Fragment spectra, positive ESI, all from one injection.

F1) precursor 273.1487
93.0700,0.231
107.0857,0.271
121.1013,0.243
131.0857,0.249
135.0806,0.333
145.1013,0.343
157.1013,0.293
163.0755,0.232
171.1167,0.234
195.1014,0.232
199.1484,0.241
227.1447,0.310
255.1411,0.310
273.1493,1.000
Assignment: The ion is C17H21O3+. Confidence 1.00. Eluted at 6.6 min.
Annotated peaks: 273.1493: C17H21O3+ (precursor); 199.1484: C15H19+ (C2H2O3 lost); 195.1014: C11H15O3+ (C6H6 lost); 171.1167: C13H15+; 163.0755: C10H11O2+; 157.1013: C12H13+; 145.1013: C11H13+; 135.0806: C9H11O+; 131.0857: C10H11+; 121.1013: C9H13+; 107.0857: C8H11+; 93.0700: C7H9+

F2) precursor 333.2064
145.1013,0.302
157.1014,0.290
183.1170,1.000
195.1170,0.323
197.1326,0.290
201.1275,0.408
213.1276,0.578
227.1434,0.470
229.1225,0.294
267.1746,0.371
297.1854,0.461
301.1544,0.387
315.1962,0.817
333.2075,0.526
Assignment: The ion is C20H29O4+. Confidence 1.00. Eluted at 6.6 min.
Annotated peaks: 333.2075: C20H29O4+ (precursor); 315.1962: C20H27O3+ (H2O lost); 297.1854: C20H25O2+ (2 H2O lost); 267.1746: C19H23O+ (CH6O3 lost); 229.1225: C15H17O2+; 227.1434: C16H19O+; 213.1276: C15H17O+; 201.1275: C14H17O+; 197.1326: C15H17+; 183.1170: C14H15+; 157.1014: C12H13+; 145.1013: C11H13+

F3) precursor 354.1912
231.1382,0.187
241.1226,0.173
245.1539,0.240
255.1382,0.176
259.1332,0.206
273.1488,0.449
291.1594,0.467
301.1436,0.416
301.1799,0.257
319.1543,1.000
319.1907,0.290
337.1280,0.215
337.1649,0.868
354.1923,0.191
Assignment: Ion C18H28NO6+, likely [M+NH4]+ of C18H24O6; structure open. Confidence 0.97. Eluted at 6.7 min.
Annotated peaks: 354.1923: C18H28NO6+ (precursor); 337.1649: C18H25O6+ (NH3 lost); 319.1543: C18H23O5+ (H2O + NH3 lost); 301.1436: C18H21O4+ (2 H2O + NH3 lost); 291.1594: C17H23O4+ (CH5NO2 lost); 273.1488: C17H21O3+ (CH7NO3 lost); 259.1332: C16H19O3+ (C2H9NO3 lost); 255.1382: C17H19O2+ (CH9NO4 lost); 245.1539: C16H21O2+; 241.1226: C16H17O2+; 231.1382: C15H19O2+

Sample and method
Source given for the study: environmental samples
Instrument: Q Exactive
Study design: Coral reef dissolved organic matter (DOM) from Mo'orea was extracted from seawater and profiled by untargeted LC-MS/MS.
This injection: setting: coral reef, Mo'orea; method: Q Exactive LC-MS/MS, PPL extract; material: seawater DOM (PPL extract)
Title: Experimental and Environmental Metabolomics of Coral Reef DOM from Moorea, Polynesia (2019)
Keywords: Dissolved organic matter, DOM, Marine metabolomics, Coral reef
